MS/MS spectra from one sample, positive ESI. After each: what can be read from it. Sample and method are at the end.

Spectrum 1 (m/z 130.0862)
S (>30%):
84.044 [C4H6NO+ loss of C2H6O], 84.081 [C5H10N+ loss of CH2O2], 130.086 [C6H12NO2+ (precursor)]
M (5-30%):
70.065 [C4H8N+ loss of C2H4O2]
W (<5%):
56.050, 85.084, 112.112
Identity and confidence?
The ion is C6H12NO2+. Likely class: Carboxylic acids and derivatives. Observed at 0.2 min.

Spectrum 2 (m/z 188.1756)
S (>30%):
72.081 [C4H10N+ from *CCCCN], 84.081 [C5H10N+ loss of C4H12N2O], 100.076 [C5H10NO+ from *CCCNC(C)=O], 114.091 [C6H12NO+ loss of C3H10N2], 171.149 [C9H19N2O+ loss of NH3], 188.176 [C9H22N3O+ (precursor)]
M (5-30%):
58.066 [C3H8N+ loss of C6H14N2O], 60.081 [C3H10N+ loss of C6H12N2O], 112.112 [C7H14N+ loss of C2H8N2O], 117.102 [C5H13N2O+ from *NCCCNC(C)=O], 129.102 [C6H13N2O+ from *CNCCCNC(C)=O], 130.086, 166.002, 184.012
Which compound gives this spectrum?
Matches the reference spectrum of N1-Acetylspermidine. Formula C9H21N3O, ion [M+H]+, structure CC(=O)NCCCNCCCCN. (Organic acids and derivatives / Carboximidic acids and derivatives). Observed at 0.3 min.

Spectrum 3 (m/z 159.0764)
S (>30%):
70.065 [C4H8N+ loss of C2H3NO3], 113.071 [C5H9N2O+ loss of CH2O2]
M (5-30%):
60.081 [C3H10N+ loss of C3HNO3], 101.060 [C5H9O2+ loss of CH2N2O], 114.055 [C5H8NO2+ loss of CH3NO], 115.086 [C5H11N2O+ loss of CO2], 159.076 [C6H11N2O3+ (precursor)]
W (<5%):
55.055 [C4H7+ loss of C2H4N2O3], 71.069, 83.049, 86.060 [C4H8NO+ loss of C2H3NO2], 90.977, 97.076, 116.070
What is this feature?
The ion is C6H11N2O3+. Observed at 0.3 min.

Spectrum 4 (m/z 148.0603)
S (>30%):
84.044 [C4H6NO+ loss of CH2O2 + H2O]
M (5-30%):
60.081, 84.081, 102.055 [C4H8NO2+ loss of CH2O2], 130.050 [C5H8NO3+ loss of H2O], 130.086
W (<5%):
56.050 [C3H6N+ loss of C2H4O4], 85.048, 85.084, 87.044, 88.039, 88.047, 119.049, 148.060 [C5H10NO4+ (precursor)]
Identity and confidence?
[M+H]+ of C5H9NO4. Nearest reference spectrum glutamic acid, NC(CCC(=O)O)C(=O)O; the fit is partial, so an isomer is as likely. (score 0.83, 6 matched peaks). Observed at 0.3 min.

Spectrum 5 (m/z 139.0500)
S (>30%):
121.040 [C6H5N2O+ loss of H2O], 139.050 [C6H7N2O2+ (precursor)]
M (5-30%):
74.097, 93.045 [C5H5N2+ loss of CH2O2], 95.060 [C5H7N2+ loss of CO2]
W (<5%):
96.044, 97.040 [C4H5N2O+ loss of C2H2O], 122.043
Which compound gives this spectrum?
Urocanic acid, C6H6N2O2, [M+H]+, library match (level 2). SMILES O=C(O)C=Cc1c[nH]cn1. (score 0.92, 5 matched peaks). Observed at 0.3 min.

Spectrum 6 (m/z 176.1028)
S (>30%):
60.056, 70.065 [C4H8N+ loss of C2H6N2O3], 116.070 [C5H10NO2+ loss of CH4N2O]
M (5-30%):
83.060 [C4H7N2+ loss of C2H7NO3], 84.044 [C4H6NO+ loss of C2H8N2O2], 111.055 [C5H7N2O+ loss of CH7NO2], 113.071 [C5H9N2O+ loss of CH5NO2], 129.066 [C5H9N2O2+ loss of CH5NO], 130.050 [C5H8NO3+ loss of CH6N2], 130.097 [C5H12N3O+ loss of CH2O2], 134.019, 157.061, 158.093 [C6H12N3O2+ loss of H2O], 159.076 [C6H11N2O3+ loss of NH3]
Which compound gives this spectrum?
Ion C6H14N3O3+, likely [M+H]+ of C6H13N3O3; structure open. Observed at 0.3 min.
Candidates for C6H13N3O3 [M+H]+, with the chance of each: 0.49 Citrulline, NC(=O)NCCCC(N)C(=O)O; 0.06 5-Guanidino-2-hydroxypentanoic acid, N=C(N)NCCCC(O)C(=O)O; 0.45 other

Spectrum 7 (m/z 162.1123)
S (>30%):
103.039 [C4H7O3+ loss of C3H9N], 162.112 [C7H16NO3+ (precursor)]
M (5-30%):
60.081 [C3H10N+ loss of C4H6O3], 85.028 [C4H5O2+ loss of C3H11NO], 102.091 [C5H12NO+ loss of C2H4O2]
What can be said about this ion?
The ion is C7H16NO3+. Observed at 0.3 min.

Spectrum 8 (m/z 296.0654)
S (>30%):
104.107 [C5H14NO+ choline]
M (5-30%):
86.096 [C5H12N+], 236.992 [C5H11KO6P+ from *CCOP(=O)([O-])OCC(O)CO], 296.066 [C8H20KNO6P+ (precursor)]
W (<5%):
105.110, 249.038
Annotation?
Glycero-3-phosphocholine, C[N+](C)(C)CCOP(=O)([O-])OCC(O)CO; C8H20NO6P, [M+K]+. No standard was run. Likely class: Glycerophospholipids. Observed at 0.3 min.
Candidates for C8H20NO6P [M+K]+, with the chance of each: 0.95 Glycero-3-phosphocholine, C[N+](C)(C)CCOP(=O)([O-])OCC(O)CO; 0.05 other

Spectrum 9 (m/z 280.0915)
S (>30%):
104.107 [C5H14NO+ choline], 221.018 [C5H11NaO6P+ from *CCOP(=O)([O-])OCC(O)CO], 280.091 [C8H20NNaO6P+ (precursor)]
M (5-30%):
84.081 [C5H10N+ loss of C3H10NaO6P], 86.096 [C5H12N+ loss of C3H8NaO6P], 128.071 [C6H10NO2+ loss of C2H10NaO4P]
W (<5%):
70.065, 130.086 [C6H12NO2+ loss of C2H8NaO4P], 222.022, 225.123
Annotation?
Glycero-3-phosphocholine, C[N+](C)(C)CCOP(=O)([O-])OCC(O)CO; C8H20NO6P, [M+Na]+. No standard was run. Likely class: Glycerophospholipids. Observed at 0.3 min.
Candidates for C8H20NO6P [M+Na]+, with the chance of each: 0.97 Glycero-3-phosphocholine, C[N+](C)(C)CCOP(=O)([O-])OCC(O)CO; 0.03 other

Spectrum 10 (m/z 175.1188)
S (>30%):
60.056, 70.065 [C4H8N+ loss of C2H7N3O2], 116.071 [C5H10NO2+ loss of CH5N3], 175.119 [C6H15N4O2+ (precursor)]
M (5-30%):
83.060, 84.044, 111.055, 112.087 [C5H10N3+ loss of CH5NO2], 129.066, 130.050, 130.097 [C5H12N3O+ loss of CH3NO], 157.061, 158.092 [C6H12N3O2+ loss of NH3], 159.076
Best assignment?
C6H14N4O2, [M+H]+: Arginine or an isomer (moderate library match). N=C(N)NCCCC(N)C(=O)O. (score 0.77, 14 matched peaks). Observed at 0.3 min.

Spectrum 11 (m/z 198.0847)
S (>30%):
138.052 [C5H9NNaO2+ loss of CH4N2O], 153.063 [C5H10N2NaO2+ loss of CH3NO], 181.058 [C6H10N2NaO3+ loss of NH3], 198.085 [C6H13N3NaO3+ (precursor)]
M (5-30%):
110.071, 137.068 [C5H10N2NaO+ loss of CH3NO2], 155.079 [C5H12N2NaO2+ loss of HNCO], 171.026, 189.035
W (<5%):
70.065, 84.081, 84.960, 180.075, 184.012
Which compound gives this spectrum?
Putatively Citrulline (C6H13N3O3, [M+Na]+): NC(=O)NCCCC(N)C(=O)O. Compound class: Organic acids and derivatives / Carboxylic acids and derivatives. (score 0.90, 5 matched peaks). Observed at 0.3 min.

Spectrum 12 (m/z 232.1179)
S (>30%):
72.081 [C4H10N+ loss of C6H8O5], 84.081 [C5H10N+ loss of C5H8O5], 168.102 [C9H14NO2+ loss of CH2O2 + H2O], 186.112 [C9H16NO3+ loss of CH2O2], 214.107 [C10H16NO4+ loss of H2O], 232.118 [C10H18NO5+ (precursor)]
M (5-30%):
70.065 [C4H8N+ loss of C6H10O5], 100.076 [C5H10NO+ loss of C5H8O4], 130.086 [C6H12NO2+ loss of C4H6O3], 131.058, 148.004, 150.091 [C9H12NO+ loss of CH6O4], 196.097 [C10H14NO3+ loss of 2 H2O], 204.123 [C9H18NO4+ loss of CO]
What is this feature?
The ion is C10H18NO5+. Likely class: Carboxylic acids and derivatives. Observed at 0.3 min.
Candidates, with the chance of each: 0.08 CC(C)C(NCC(=O)C(O)C(O)CO)C(=O)O as [M+H-H2O]+; 0.05 CC(C)C(C(=O)O)N1CC(O)CC1C(=O)O as [M+H]+; 0.87 other

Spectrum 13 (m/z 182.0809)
S (>30%):
123.044 [C7H7O2+ loss of C2H5NO], 136.076 [C8H10NO+ loss of CH2O2], 165.054 [C9H9O3+ loss of NH3]
M (5-30%):
91.054 [C7H7+ loss of C2H5NO3], 119.049 [C8H7O+ loss of CH5NO2], 147.044 [C9H7O2+ loss of H2O + NH3]
W (<5%):
95.049 [C6H7O+ loss of C3H5NO2], 137.079, 154.035, 182.081 [C9H12NO3+ (precursor)]
Best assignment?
Tyrosine, C9H11NO3, [M+H]+, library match (level 2). SMILES NC(Cc1ccc(O)cc1)C(=O)O. Compound class: Organic acids and derivatives > Carboxylic acids and derivatives. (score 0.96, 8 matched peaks). Observed at 0.4 min.

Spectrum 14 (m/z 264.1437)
S (>30%):
86.096 [C5H12N+ loss of C6H10O6], 200.128 [C10H18NO3+ loss of CH2O2 + H2O], 228.123 [C11H18NO4+ loss of 2 H2O], 246.133 [C11H20NO5+ loss of H2O]
M (5-30%):
81.034 [C5H5O+ loss of C6H17NO5], 88.039 [C3H6NO2+ loss of C8H16O4], 98.096 [C6H12N+ loss of C5H10O6], 131.057, 132.102 [C6H14NO2+ loss of C5H8O4], 133.032, 144.102 [C7H14NO2+ loss of C4H8O4], 182.117 [C10H16NO2+ loss of CH6O4], 218.139 [C10H20NO4+ loss of CH2O2], 246.079
Identity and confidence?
Ion C11H22NO6+, likely [M+H]+ of C11H21NO6; structure open. Likely class: Carboxylic acids and derivatives. Observed at 0.4 min.
Candidates for C11H21NO6 [M+H]+, with the chance of each: 0.19 CC(C)CC(NCC(=O)C(O)C(O)CO)C(=O)O; 0.06 CC(C)CC(NCC1(O)OCC(O)C1O)C(=O)O (in silico); 0.75 other

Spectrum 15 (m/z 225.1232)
S (>30%):
82.065 [C5H8N+ loss of C6H9NO3], 124.076 [C7H10NO+ loss of C4H7NO2], 165.102 [C9H13N2O+ loss of C2H4O2], 166.086 [C9H12NO2+ loss of C2H5NO], 183.113 [C9H15N2O2+ loss of C2H2O], 225.121 [C11H17N2O3+ (precursor)]
M (5-30%):
84.081 [C5H10N+ loss of C6H7NO3], 101.060 [C5H9O2+ loss of C6H8N2O], 110.071, 123.091 [C7H11N2+ loss of C4H6O3], 126.055 [C6H8NO2+ loss of C5H9NO], 141.102 [C7H13N2O+ loss of C4H4O2], 156.077, 207.112 [C11H15N2O2+ loss of H2O]
Identity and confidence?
The ion is C11H17N2O3+. Observed at 0.4 min.

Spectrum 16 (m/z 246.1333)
S (>30%):
86.096 [C5H12N+ loss of C6H8O5], 200.128 [C10H18NO3+ loss of CH2O2], 228.123 [C11H18NO4+ loss of H2O], 246.133 [C11H20NO5+ (precursor)]
M (5-30%):
87.031, 98.096 [C6H12N+ loss of C5H8O5], 99.044 [C5H7O2+ loss of C6H13NO3], 108.044 [C6H6NO+ loss of C5H14O4], 131.058, 164.107 [C10H14NO+ loss of CH6O4], 182.117 [C10H16NO2+ loss of CH2O2 + H2O], 201.131, 210.112 [C11H16NO3+ loss of 2 H2O], 218.139 [C10H20NO4+ loss of CO]
What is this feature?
The ion is C11H20NO5+. Likely class: Carboxylic acids and derivatives. Observed at 0.4 min.

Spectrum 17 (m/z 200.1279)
S (>30%):
98.096 [C6H12N+ loss of C4H6O3], 200.128 [C10H18NO3+ (precursor)]
M (5-30%):
69.070 [C5H9+ loss of C5H9NO3], 72.081 [C4H10N+ loss of C6H8O3], 84.081 [C5H10N+ loss of C5H8O3], 85.028 [C4H5O2+ loss of C6H13NO], 86.096 [C5H12N+ loss of C5H6O3], 128.107 [C7H14NO+ loss of C3H4O2], 144.065 [C6H10NO3+ loss of C4H8]
W (<5%):
70.065 [C4H8N+ loss of C6H10O3], 74.097 [C4H12N+ loss of C6H6O3], 84.044 [C4H6NO+ loss of C6H12O2], 126.055 [C6H8NO2+ loss of C4H10O], 159.028
Which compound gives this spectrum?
The ion is C10H18NO3+. Observed at 0.4 min.

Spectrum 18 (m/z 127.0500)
S (>30%):
110.024 [C5H4NO2+ loss of NH3], 127.050 [C5H7N2O2+ (precursor)]
M (5-30%):
84.044 [C4H6NO+ loss of HNCO], 109.040 [C5H5N2O+ loss of H2O]
W (<5%):
82.029 [C4H4NO+ loss of CH3NO], 82.065, 84.081, 84.960, 86.993, 100.024, 105.003, 108.011, 109.029, 118.035
Best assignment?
Neutral formula C5H6N2O2 ([M+H]+); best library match Thymine, SMILES Cc1cnc(O)nc1O. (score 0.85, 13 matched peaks). Observed at 0.4 min.

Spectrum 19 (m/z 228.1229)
S (>30%):
182.117 [C10H16NO2+ loss of CH2O2], 228.123 [C11H18NO4+ (precursor)]
M (5-30%):
69.070 [C5H9+ loss of C6H9NO4], 70.065 [C4H8N+ loss of C7H10O4], 84.081 [C5H10N+ loss of C6H8O4], 86.096 [C5H12N+ loss of C6H6O4], 99.044 [C5H7O2+ loss of C6H11NO2], 108.044 [C6H6NO+ loss of C5H12O3], 114.055 [C5H8NO2+ loss of C6H10O2], 126.055 [C6H8NO2+ loss of C5H10O2], 136.039, 154.050 [C7H8NO3+ loss of C4H10O], 164.107 [C10H14NO+ loss of CH2O2 + H2O], 210.112 [C11H16NO3+ loss of H2O]
Identity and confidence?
The ion is C11H18NO4+. Likely class: Carboxylic acids and derivatives. Observed at 0.4 min.

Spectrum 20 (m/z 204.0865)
S (>30%):
84.081 [C5H10N+ loss of C3H4O5], 85.028 [C4H5O2+ loss of C4H9NO3]
M (5-30%):
60.081 [C3H10N+ loss of C5H4O5], 70.065 [C4H8N+ loss of C4H6O5], 84.044 [C4H6NO+ loss of C4H8O4], 86.096 [C5H12N+ loss of C3H2O5], 88.087, 116.070 [C5H10NO2+ loss of C3H4O3], 126.055 [C6H8NO2+ loss of C2H6O3], 138.055 [C7H8NO2+ loss of CH6O3], 144.066 [C6H10NO3+ loss of C2H4O2], 144.102, 158.118, 186.077 [C8H12NO4+ loss of H2O]
Best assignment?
The ion is C8H14NO5+. Observed at 0.4 min.

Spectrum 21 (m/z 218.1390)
S (>30%):
84.081 [C5H10N+ loss of C5H10O4], 200.128 [C10H18NO3+ loss of H2O]
M (5-30%):
70.065 [C4H8N+ loss of C6H12O4], 74.060 [C3H8NO+ loss of C7H12O3], 85.028 [C4H5O2+ loss of C6H15NO2], 86.096 [C5H12N+ loss of C5H8O4], 98.096 [C6H12N+ loss of C4H8O4], 102.055 [C4H8NO2+ loss of C6H12O2], 129.102, 130.086 [C6H12NO2+ loss of C4H8O2], 147.113, 154.123 [C9H16NO+ loss of CH2O2 + H2O], 172.097 [C8H14NO3+ loss of C2H6O], 218.137 [C10H20NO4+ (precursor)]
Which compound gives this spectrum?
The ion is C10H20NO4+. Observed at 0.4 min.

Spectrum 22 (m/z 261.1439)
S (>30%):
84.081 [C5H10N+ loss of C6H11NO5], 86.096 [C5H12N+ loss of C6H9NO5]
M (5-30%):
85.028 [C4H5O2+ loss of C7H16N2O3], 128.070, 129.102 [C6H13N2O+ loss of C5H8O4], 130.050 [C5H8NO3+ loss of C6H13NO2], 130.086 [C6H12NO2+ loss of C5H9NO3], 147.112 [C6H15N2O2+ loss of C5H6O3], 148.060 [C5H10NO4+ loss of C6H11NO], 180.065, 261.145 [C11H21N2O5+ (precursor)]
W (<5%):
70.065 [C4H8N+ loss of C7H13NO5], 216.123, 243.170
What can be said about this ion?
[M+H]+ of C11H20N2O5. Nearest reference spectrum Leu-Glu, CC(C)CC(N)C(=O)NC(CCC(=O)O)C(=O)O; the fit is partial, so an isomer is as likely. Belongs to Organic acids and derivatives > Carboxylic acids and derivatives. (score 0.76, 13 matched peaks). Observed at 0.4 min.

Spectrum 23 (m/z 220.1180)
S (>30%):
90.055 [C3H8NO2+ loss of C6H10O3], 202.107 [C9H16NO4+ loss of H2O]
M (5-30%):
60.045, 72.045 [C3H6NO+ loss of C6H12O4], 85.065 [C5H9O+ loss of C4H9NO4], 86.096 [C5H12N+ loss of C4H6O5], 98.024 [C4H4NO2+ loss of C5H14O3], 103.075 [C5H11O2+ from *C(O)C(C)(C)CO], 116.034 [C4H6NO3+ from *C(=O)NCCC(=O)O], 124.076 [C7H10NO+ loss of C2H8O4], 132.102, 142.086 [C7H12NO2+ loss of C2H6O3], 184.097 [C9H14NO3+ loss of 2 H2O], 220.118 [C9H18NO5+ (precursor)]
What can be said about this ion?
pantothenic acid, C9H17NO5, [M+H]+, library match (level 2). SMILES CC(C)(CO)C(O)C(=O)NCCC(=O)O. Belongs to Organic oxygen compounds / Organooxygen compounds. Observed at 0.6 min.

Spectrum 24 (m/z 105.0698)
S (>30%):
105.070 [C8H9+ (precursor)]
M (5-30%):
53.039 [C4H5+ loss of C4H4], 79.054 [C6H7+ loss of C2H2], 103.054
W (<5%):
51.023, 58.066, 60.045, 60.081, 61.011, 80.058, 95.049, 97.007
Annotation?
The ion is C8H9+. Observed at 0.6 min.

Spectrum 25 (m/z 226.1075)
S (>30%):
126.055 [C6H8NO2+ loss of C5H8O2], 226.107 [C11H16NO4+ (precursor)]
M (5-30%):
55.055 [C4H7+ loss of C7H9NO4], 101.060 [C5H9O2+ loss of C6H7NO2], 157.061
W (<5%):
82.065 [C5H8N+ loss of C6H8O4], 83.049 [C5H7O+ loss of C6H9NO3], 86.096, 112.007, 127.039, 127.058, 133.934, 153.067, 208.097 [C11H14NO3+ loss of H2O]
What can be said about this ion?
Best ion formula, uncertain: C11H16NO4+. Observed at 0.7 min.
Candidates for C11H15NO4 [M+H]+, with the chance of each: 0.35 5-(3-hydroxy-2-methyl-4-oxo-1-pyridinyl)pentanoic acid, Cc1c(O)c(=O)ccn1CCCCC(=O)O; 0.65 other

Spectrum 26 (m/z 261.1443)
S (>30%):
84.044 [C4H6NO+ loss of C7H15NO4], 86.096 [C5H12N+ loss of C6H9NO5], 132.102 [C6H14NO2+ loss of C5H7NO3]
M (5-30%):
130.050 [C5H8NO3+ loss of C6H13NO2], 198.113 [C10H16NO3+ loss of CH5NO2], 244.117 [C11H18NO5+ loss of NH3], 261.144 [C11H21N2O5+ (precursor)]
W (<5%):
98.127, 136.073, 152.107 [C9H14NO+ loss of C2H7NO4]
Which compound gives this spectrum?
C11H20N2O5, seen as [M+H]+. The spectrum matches gamma-Glutamylleucine, O=C(CCC(N)C(=O)O)NC(CC(C)C)C(=O)O (MSI level 2). A positional isomer or stereoisomer could give the same spectrum. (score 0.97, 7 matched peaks). Observed at 1.0 min.

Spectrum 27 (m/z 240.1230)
S (>30%):
140.070 [C7H10NO2+ loss of C5H8O2], 240.123 [C12H18NO4+ (precursor)]
M (5-30%):
55.055 [C4H7+ loss of C8H11NO4], 83.049 [C5H7O+ loss of C7H11NO3], 101.060 [C5H9O2+ loss of C7H9NO2]
W (<5%):
55.941, 101.053, 124.961, 143.988
Which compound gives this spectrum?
The ion is C12H18NO4+. Observed at 1.0 min.
Candidates for C12H17NO4 [M+H]+, with the chance of each: 0.17 CCc1c(O)c(=O)ccn1CCCCC(=O)O (in silico); 0.83 other

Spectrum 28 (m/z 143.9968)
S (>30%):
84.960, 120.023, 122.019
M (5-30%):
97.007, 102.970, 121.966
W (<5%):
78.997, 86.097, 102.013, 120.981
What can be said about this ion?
Unknown. Observed at 1.9 min.

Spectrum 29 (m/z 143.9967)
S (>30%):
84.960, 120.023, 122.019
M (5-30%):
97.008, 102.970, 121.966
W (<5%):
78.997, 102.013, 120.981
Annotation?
No confident match or formula. Observed at 2.1 min.

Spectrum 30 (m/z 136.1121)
S (>30%):
91.054 [C7H7+ loss of C2H7N], 136.112 [C9H14N+ (precursor)]
M (5-30%):
107.049, 119.049
What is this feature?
The ion is C9H14N+. Observed at 2.1 min.

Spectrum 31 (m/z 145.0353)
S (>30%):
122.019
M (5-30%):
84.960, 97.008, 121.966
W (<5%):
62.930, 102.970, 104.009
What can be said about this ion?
Unknown. Observed at 2.1 min.

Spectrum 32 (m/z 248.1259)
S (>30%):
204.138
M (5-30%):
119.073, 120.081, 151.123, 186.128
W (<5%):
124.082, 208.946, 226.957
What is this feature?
No confident match or formula. Observed at 2.2 min.

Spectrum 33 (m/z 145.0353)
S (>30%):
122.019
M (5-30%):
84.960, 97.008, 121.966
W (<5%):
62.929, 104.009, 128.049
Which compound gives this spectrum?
Unknown. Observed at 2.3 min.

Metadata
Organism or sample type: Rattus
Acquired on: Q Exactive
Preparation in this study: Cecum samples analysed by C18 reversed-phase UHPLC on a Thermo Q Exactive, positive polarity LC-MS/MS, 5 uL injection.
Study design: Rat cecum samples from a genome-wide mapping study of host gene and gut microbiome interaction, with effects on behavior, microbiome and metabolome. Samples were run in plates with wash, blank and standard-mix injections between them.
Material: cecum
Method: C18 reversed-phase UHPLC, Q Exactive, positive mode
Title: SEED - Rat Cecum
